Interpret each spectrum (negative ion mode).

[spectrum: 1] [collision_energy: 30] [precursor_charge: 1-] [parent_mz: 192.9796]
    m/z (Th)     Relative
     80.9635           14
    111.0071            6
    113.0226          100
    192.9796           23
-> Best ion formula, uncertain: C5H5O6S-. (p = 0.64). Observed at 1.2 min.
Annotated peaks: 192.9796 precursor | 113.0226 C5H5O3- | 111.0071 C5H3O3- | 80.9635 HO3S-

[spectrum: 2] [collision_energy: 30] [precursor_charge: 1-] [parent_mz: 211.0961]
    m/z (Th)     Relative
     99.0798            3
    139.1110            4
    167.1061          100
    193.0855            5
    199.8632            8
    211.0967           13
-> Best ion formula, uncertain: C11H15O4-. (p = 0.63). Observed at 1.2 min.
Chance of each structure for C11H16O4 [M-H]-: Methylenolactocin, C=C1C(=O)OC(CCCCC)C1C(=O)O: 0.16 | 4-pentyl-3,3a,4,6a-tetrahydrofuro[2,3-c]furan-2,6-dione, CCCCCC1OC(=O)C2OC(=O)CC12: 0.07 | not listed: 0.77
Annotated peaks: 211.0967 precursor | 193.0855 C11H13O3- | 167.1061 C10H15O2-

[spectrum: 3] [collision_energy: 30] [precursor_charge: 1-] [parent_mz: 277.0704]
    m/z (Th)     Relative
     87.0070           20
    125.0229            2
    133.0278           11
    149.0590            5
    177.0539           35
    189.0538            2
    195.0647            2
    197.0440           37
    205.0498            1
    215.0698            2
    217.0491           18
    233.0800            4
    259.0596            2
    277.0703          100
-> Ion formula C14H13O6-; adduct and structure open. (p = 0.99). Observed at 1.2 min.
Annotated peaks: 277.0703 precursor | 259.0596 C14H11O5- | 233.0800 C13H13O4- | 217.0491 C12H9O4- | 215.0698 C13H11O3- | 197.0440 C9H9O5- | 195.0647 C10H11O4- | 189.0538 C11H9O3- | 177.0539 C10H9O3- | 149.0590 C9H9O2- | 133.0278 C8H5O2- | 125.0229 C6H5O3- | 87.0070 C3H3O3-

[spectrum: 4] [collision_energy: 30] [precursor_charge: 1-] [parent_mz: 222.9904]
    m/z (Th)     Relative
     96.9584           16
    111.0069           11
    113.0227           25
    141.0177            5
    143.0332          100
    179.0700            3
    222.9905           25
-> Best ion formula, uncertain: C6H7O7S-. (p = 0.64). Observed at 1.2 min.
Annotated peaks: 222.9905 precursor | 143.0332 C6H7O4- | 141.0177 C6H5O4- | 113.0227 C5H5O3- | 111.0069 C5H3O3- | 96.9584 HO4S-

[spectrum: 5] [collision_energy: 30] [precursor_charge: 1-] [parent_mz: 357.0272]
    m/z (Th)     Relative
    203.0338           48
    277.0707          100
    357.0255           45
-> Ion formula C14H13O9S-; adduct and structure open. This ion alone may not settle the call. (p = 0.93). Observed at 1.2 min.
Annotated peaks: 357.0255 precursor | 277.0707 C14H13O6- | 203.0338 C11H7O4-

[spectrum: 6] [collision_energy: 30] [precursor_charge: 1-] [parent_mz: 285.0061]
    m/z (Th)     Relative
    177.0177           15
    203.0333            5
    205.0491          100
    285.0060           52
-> Likely formula C11H10O7S ([M-H]-, ion C11H9O7S-). (p = 0.98). Observed at 1.2 min.
Annotated peaks: 285.0060 precursor | 205.0491 C11H9O4- | 203.0333 C11H7O4- | 177.0177 C9H5O4-

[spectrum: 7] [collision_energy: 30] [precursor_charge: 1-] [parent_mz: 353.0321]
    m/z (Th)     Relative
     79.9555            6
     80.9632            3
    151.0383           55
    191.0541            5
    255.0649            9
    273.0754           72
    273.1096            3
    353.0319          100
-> Likely formula C15H14O8S ([M-H]-, ion C15H13O8S-). (p = 0.99). Observed at 1.3 min.
Annotated peaks: 353.0319 precursor | 273.0754 C15H13O5- | 255.0649 C15H11O4- | 151.0383 C8H7O3- | 80.9632 HO3S-

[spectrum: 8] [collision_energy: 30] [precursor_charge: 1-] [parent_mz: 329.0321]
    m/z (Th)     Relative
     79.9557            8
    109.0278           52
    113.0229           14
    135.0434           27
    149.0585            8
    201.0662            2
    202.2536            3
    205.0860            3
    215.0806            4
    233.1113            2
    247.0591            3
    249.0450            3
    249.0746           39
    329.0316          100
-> Likely formula C13H14O8S ([M-H]-, ion C13H13O8S-). (p = 0.90). Observed at 1.3 min.
Annotated peaks: 329.0316 precursor | 249.0746 C13H13O5- | 247.0591 C13H11O5- | 205.0860 C12H13O3- | 149.0585 C9H9O2- | 135.0434 C8H7O2- | 113.0229 C5H5O3- | 109.0278 C6H5O2-

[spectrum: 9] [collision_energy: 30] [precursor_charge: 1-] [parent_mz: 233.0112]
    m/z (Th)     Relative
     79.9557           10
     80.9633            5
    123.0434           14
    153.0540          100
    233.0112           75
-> Likely formula C8H10O6S ([M-H]-, ion C8H9O6S-). (p = 0.99). Observed at 1.3 min.
Chance of each structure for C8H10O6S [M-H]-: Hydroxy Tyrosol 4-Sulfate, O=S(=O)(O)Oc1ccc(CCO)cc1O: 0.09 | Hydroxytyrosol 3'-sulfate, O=S(=O)(O)Oc1cc(CCO)ccc1O: 0.06 | not listed: 0.85
Annotated peaks: 233.0112 precursor | 153.0540 C8H9O3- | 123.0434 C7H7O2- | 80.9633 HO3S-

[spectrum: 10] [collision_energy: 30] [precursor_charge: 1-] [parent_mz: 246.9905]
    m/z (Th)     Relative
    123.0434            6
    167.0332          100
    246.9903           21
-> Likely formula C8H8O7S ([M-H]-, ion C8H7O7S-). (p = 0.99). Observed at 1.3 min.
Chance of each structure for C8H8O7S [M-H]-: 2-[4-hydroxy-3-(sulfooxy)phenyl]acetic acid, O=C(O)Cc1ccc(O)c(OS(=O)(=O)O)c1: 0.12 | vanillic acid sulfateacid lactone, COc1cc(C(=O)O)ccc1OS(=O)(=O)O: 0.07 | 4-methoxy-3-(sulfooxy)benzoic acid, COc1ccc(C(=O)O)cc1OS(=O)(=O)O: 0.05 | not listed: 0.76
Annotated peaks: 246.9903 precursor | 167.0332 C8H7O4- | 123.0434 C7H7O2-

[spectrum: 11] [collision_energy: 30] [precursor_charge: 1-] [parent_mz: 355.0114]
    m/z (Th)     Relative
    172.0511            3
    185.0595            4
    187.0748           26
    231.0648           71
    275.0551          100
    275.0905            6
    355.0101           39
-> Likely formula C14H12O9S ([M-H]-, ion C14H11O9S-). (p = 0.98). Observed at 1.3 min.
Annotated peaks: 355.0101 precursor | 275.0551 C14H11O6- | 231.0648 C13H11O4- | 187.0748 C12H11O2-

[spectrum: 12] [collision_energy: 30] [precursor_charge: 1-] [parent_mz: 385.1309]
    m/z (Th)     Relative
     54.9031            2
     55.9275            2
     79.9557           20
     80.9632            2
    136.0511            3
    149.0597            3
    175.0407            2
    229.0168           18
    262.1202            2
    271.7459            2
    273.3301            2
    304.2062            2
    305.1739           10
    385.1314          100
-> Likely formula C18H26O7S ([M-H]-, ion C18H25O7S-). Class: Benzopyrans. (p = 0.97). Observed at 1.3 min.
Chance of each structure for C18H26O7S [M-H]-: Cc1c(OS(=O)(=O)O)cc2c(c1C)OC(C)(CCCC(C)C(=O)O)CC2 (in silico): 0.20 | not listed: 0.80
Annotated peaks: 385.1314 precursor | 305.1739 C18H25O4- | 229.0168 C9H9O5S- | 175.0407 C7H11O3S- | 149.0597 C9H9O2- | 80.9632 HO3S-

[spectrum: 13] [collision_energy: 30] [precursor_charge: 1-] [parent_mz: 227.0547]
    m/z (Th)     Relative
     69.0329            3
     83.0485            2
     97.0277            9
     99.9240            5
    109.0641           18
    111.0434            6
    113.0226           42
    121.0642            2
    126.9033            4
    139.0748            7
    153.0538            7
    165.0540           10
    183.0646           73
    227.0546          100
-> Ion formula C10H11O6-; adduct and structure open. (p = 0.98). Observed at 1.3 min.
Annotated peaks: 227.0546 precursor | 183.0646 C9H11O4- | 165.0540 C9H9O3- | 153.0538 C8H9O3- | 139.0748 C8H11O2- | 113.0226 C5H5O3- | 111.0434 C6H7O2- | 109.0641 C7H9O- | 97.0277 C5H5O2- | 69.0329 C4H5O-

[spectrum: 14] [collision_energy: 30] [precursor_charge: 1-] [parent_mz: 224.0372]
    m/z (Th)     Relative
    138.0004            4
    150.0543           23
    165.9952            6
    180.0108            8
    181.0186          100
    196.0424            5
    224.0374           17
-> Best formula C10H11NO3S as [M-H]-; not identified further. Observed at 1.3 min.
Annotated peaks: 224.0374 precursor | 196.0424 C9H10NO2S- | 180.0108 C8H6NO2S- | 165.9952 C7H4NO2S- | 150.0543 C8H8NO2-

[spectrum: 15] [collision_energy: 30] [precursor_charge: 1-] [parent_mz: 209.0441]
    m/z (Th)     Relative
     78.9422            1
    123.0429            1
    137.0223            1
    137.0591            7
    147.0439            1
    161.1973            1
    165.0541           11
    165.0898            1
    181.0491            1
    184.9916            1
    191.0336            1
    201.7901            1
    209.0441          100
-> Likely formula C10H10O5 ([M-H]-, ion C10H9O5-). (p = 0.83). Observed at 1.4 min.
Annotated peaks: 209.0441 precursor | 191.0336 C10H7O4- | 181.0491 C9H9O4- | 165.0541 C9H9O3- | 147.0439 C9H7O2- | 137.0591 C8H9O2- | 137.0223 C7H5O3- | 123.0429 C7H7O2-

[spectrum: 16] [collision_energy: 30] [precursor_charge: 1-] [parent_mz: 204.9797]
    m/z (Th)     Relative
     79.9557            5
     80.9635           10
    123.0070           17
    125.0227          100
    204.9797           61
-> Likely formula C6H6O6S ([M-H]-, ion C6H5O6S-). (p = 0.99). Observed at 1.4 min.
Chance of each structure for C6H6O6S [M-H]-: Pyrogallol-2-O-sulfate, O=S(=O)(O)Oc1c(O)cccc1O: 0.06 | 4-hydroxycatechol sulfate, O=S(=O)(O)Oc1cc(O)ccc1O: 0.06 | Pyrogallol-1-O-sulphate, O=S(=O)(O)Oc1cccc(O)c1O: 0.04 | (3,4-dihydroxyphenyl) hydrogen sulfate, O=S(=O)(O)Oc1ccc(O)c(O)c1 (in silico): 0.04 | not listed: 0.80
Annotated peaks: 204.9797 precursor | 125.0227 C6H5O3- | 80.9635 HO3S-

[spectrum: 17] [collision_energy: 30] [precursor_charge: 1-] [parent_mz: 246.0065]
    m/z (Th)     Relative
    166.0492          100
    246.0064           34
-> Likely formula C8H9NO6S ([M-H]-, ion C8H8NO6S-). (p = 1.00). Observed at 1.4 min.
Annotated peaks: 246.0064 precursor | 166.0492 C8H8NO3-

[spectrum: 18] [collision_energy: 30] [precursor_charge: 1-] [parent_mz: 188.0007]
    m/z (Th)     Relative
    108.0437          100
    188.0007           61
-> Likely formula C6H7NO4S ([M-H]-, ion C6H6NO4S-). (p = 1.00). Observed at 1.4 min.
Annotated peaks: 188.0007 precursor | 108.0437 C6H6NO-

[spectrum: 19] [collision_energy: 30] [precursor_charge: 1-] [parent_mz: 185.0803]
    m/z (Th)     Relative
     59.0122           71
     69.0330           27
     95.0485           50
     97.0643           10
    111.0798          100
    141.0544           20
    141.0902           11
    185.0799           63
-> Formula C9H14O4 ([M-H]-), rings plus double bonds: 3. No structure assigned. Observed at 1.4 min.
Annotated peaks: 185.0799 precursor | 141.0902 C8H13O2- | 141.0544 C7H9O3- | 111.0798 C7H11O- | 97.0643 C6H9O- | 95.0485 C6H7O- | 69.0330 C4H5O- | 59.0122 C2H3O2-

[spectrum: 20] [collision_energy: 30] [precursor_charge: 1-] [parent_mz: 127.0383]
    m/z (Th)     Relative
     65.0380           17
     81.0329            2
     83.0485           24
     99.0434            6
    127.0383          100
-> Ion formula C6H7O3-; adduct and structure open. (p = 1.00). Observed at 1.4 min.
Annotated peaks: 127.0383 precursor | 99.0434 C5H7O2- | 83.0485 C5H7O- | 81.0329 C5H5O- | 65.0380 C5H5-

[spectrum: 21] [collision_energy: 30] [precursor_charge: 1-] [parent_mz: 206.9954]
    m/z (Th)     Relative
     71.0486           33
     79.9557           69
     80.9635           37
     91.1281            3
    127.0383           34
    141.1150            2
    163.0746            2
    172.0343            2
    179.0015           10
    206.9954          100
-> Likely formula C6H8O6S ([M-H]-, ion C6H7O6S-). (p = 0.99). Observed at 1.4 min.
Chance of each structure for C6H8O6S [M-H]-: furaneol sulfate, CC1=C(OS(=O)(=O)O)C(=O)C(C)O1: 0.34 | 4.5-Dimethyl-3-hydroxy-2,5-dihydrofuran-2-one sulfate, CC1=C(OS(=O)(=O)O)C(=O)OC1C: 0.05 | not listed: 0.61
Annotated peaks: 206.9954 precursor | 179.0015 C5H7O5S- | 127.0383 C6H7O3- | 80.9635 HO3S- | 71.0486 C4H7O-

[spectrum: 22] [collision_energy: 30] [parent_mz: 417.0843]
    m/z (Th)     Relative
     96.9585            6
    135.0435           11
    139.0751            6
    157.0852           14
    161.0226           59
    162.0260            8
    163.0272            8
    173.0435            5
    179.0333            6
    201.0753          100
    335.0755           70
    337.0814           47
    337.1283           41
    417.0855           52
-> Unknown. Observed at 1.4 min.

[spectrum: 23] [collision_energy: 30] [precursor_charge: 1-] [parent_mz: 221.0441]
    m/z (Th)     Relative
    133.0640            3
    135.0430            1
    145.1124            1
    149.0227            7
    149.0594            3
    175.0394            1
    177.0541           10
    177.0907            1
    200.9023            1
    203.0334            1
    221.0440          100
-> Ion formula C11H9O5-; adduct and structure open. (p = 0.99). Observed at 1.4 min.
Annotated peaks: 221.0440 precursor | 203.0334 C11H7O4- | 177.0541 C10H9O3- | 175.0394 C10H7O3- | 149.0594 C9H9O2- | 149.0227 C8H5O3- | 135.0430 C8H7O2- | 133.0640 C9H9O-

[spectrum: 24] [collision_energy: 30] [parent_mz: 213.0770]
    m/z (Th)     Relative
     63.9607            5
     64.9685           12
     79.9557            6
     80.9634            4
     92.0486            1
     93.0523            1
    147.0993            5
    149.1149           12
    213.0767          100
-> No confident match or formula. Observed at 1.4 min.

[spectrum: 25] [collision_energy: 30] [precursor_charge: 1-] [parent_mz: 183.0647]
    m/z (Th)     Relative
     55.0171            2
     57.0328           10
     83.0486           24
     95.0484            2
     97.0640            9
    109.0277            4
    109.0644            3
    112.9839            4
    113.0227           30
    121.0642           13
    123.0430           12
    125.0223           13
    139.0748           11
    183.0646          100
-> Ion formula C9H11O4-; adduct and structure open. (p = 0.92). Observed at 1.4 min.
Annotated peaks: 183.0646 precursor | 139.0748 C8H11O2- | 125.0223 C6H5O3- | 123.0430 C7H7O2- | 121.0642 C8H9O- | 113.0227 C5H5O3- | 109.0644 C7H9O- | 109.0277 C6H5O2- | 97.0640 C6H9O- | 95.0484 C6H7O- | 83.0486 C5H7O- | 57.0328 C3H5O- | 55.0171 C3H3O-

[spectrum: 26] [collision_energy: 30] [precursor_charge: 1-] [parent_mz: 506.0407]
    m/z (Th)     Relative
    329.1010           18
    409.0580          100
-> No annotation. Observed at 1.4 min.

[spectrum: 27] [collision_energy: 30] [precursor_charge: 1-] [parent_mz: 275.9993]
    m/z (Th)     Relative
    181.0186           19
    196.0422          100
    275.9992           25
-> Likely formula C9H11NO5S2 ([M-H]-, ion C9H10NO5S2-). (p = 0.99). Observed at 1.4 min.
Chance of each structure for C9H11NO5S2 [M-H]-: 3-(methylthio)acetaminophen sulfate, CSc1cc(NC(C)=O)ccc1OS(=O)(=O)O: 0.18 | not listed: 0.82
Annotated peaks: 275.9992 precursor | 196.0422 C9H10NO2S-

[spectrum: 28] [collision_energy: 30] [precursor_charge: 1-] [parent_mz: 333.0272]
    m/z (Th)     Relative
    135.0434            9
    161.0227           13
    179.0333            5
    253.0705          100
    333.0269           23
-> Likely formula C12H14O9S ([M-H]-, ion C12H13O9S-). (p = 0.99). Observed at 1.4 min.
Chance of each structure for C12H14O9S [M-H]-: O=C(C=Cc1ccc(O)c(O)c1)OCC(CO)OS(=O)(=O)O (in silico): 0.07 | O=C(C=Cc1ccc(O)c(O)c1)OCC(O)COS(=O)(=O)O (in silico): 0.05 | not listed: 0.88
Annotated peaks: 333.0269 precursor | 253.0705 C12H13O6- | 179.0333 C9H7O4- | 161.0227 C9H5O3- | 135.0434 C8H7O2-

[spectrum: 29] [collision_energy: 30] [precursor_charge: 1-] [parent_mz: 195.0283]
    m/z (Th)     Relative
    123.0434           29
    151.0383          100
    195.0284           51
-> Likely formula C9H8O5 ([M-H]-, ion C9H7O5-). Class: Benzene and substituted derivatives. (p = 0.91). Observed at 1.4 min.
Annotated peaks: 195.0284 precursor | 151.0383 C8H7O3- | 123.0434 C7H7O2-

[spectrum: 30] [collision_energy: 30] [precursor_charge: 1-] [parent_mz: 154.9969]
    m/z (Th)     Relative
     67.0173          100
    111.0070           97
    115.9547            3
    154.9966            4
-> Likely formula C6H4O5 ([M-H]-, ion C6H3O5-). (p = 0.92). Observed at 1.4 min.
Chance of each structure for C6H4O5 [M-H]-: 2,5-Furandicarboxylic acid, O=C(O)c1ccc(C(=O)O)o1: 0.47 | 2-(2,5-dioxofuran-3-yl)acetic acid, O=C(O)CC1=CC(=O)OC1=O: 0.06 | not listed: 0.47
Annotated peaks: 154.9966 precursor | 111.0070 C5H3O3- | 67.0173 C4H3O-

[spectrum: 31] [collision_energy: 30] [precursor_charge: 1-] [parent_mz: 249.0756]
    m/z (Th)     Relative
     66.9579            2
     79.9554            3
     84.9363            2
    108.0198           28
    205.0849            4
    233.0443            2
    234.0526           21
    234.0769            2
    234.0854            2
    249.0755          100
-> Ion formula C13H13O5-; adduct and structure open. (p = 0.97). Observed at 1.4 min.
Annotated peaks: 249.0755 precursor | 233.0443 C12H9O5- | 205.0849 C12H13O3-

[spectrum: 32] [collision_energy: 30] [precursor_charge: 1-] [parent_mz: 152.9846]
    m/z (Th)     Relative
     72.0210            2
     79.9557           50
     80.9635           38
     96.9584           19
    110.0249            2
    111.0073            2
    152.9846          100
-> Likely formula C3H6O5S ([M-H]-, ion C3H5O5S-). (p = 0.96). Observed at 1.4 min.
Chance of each structure for C3H6O5S [M-H]-: 2-oxopropyl hydrogen sulfate, CC(=O)COS(=O)(=O)O: 0.15 | 2-hydroxy-1-oxopropane-1-sulfonic acid, CC(O)C(=O)S(=O)(=O)O: 0.14 | ethoxy(oxo)methanesulfonic acid, CCOC(=O)S(=O)(=O)O: 0.05 | oxiran-2-ylmethyl hydrogen sulfate, O=S(=O)(O)OCC1CO1: 0.04 | not listed: 0.62
Annotated peaks: 152.9846 precursor | 96.9584 HO4S- | 80.9635 HO3S-

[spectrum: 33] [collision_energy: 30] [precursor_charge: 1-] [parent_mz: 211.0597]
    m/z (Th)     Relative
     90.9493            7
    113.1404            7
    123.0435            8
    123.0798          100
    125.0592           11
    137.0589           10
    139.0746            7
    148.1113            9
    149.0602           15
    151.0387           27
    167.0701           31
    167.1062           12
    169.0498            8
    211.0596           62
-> Best ion formula, uncertain: C10H11O5-. (p = 0.86). Observed at 1.5 min.
Annotated peaks: 211.0596 precursor | 169.0498 C8H9O4- | 167.0701 C9H11O3- | 151.0387 C8H7O3- | 149.0602 C9H9O2- | 139.0746 C8H11O2- | 137.0589 C8H9O2- | 125.0592 C7H9O2- | 123.0798 C8H11O- | 123.0435 C7H7O2-

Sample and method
Organism or sample type: Homo sapiens
Mass spectrometer: Thermo Q Exactive Plus Orbitrap
Study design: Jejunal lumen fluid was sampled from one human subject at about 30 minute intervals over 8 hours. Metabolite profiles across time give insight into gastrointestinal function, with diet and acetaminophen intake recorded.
Material: jejunum lumen supernatant
Method: HILIC, negative mode
Time: time point 13
Sample metadata: factor: Time point 13
Title: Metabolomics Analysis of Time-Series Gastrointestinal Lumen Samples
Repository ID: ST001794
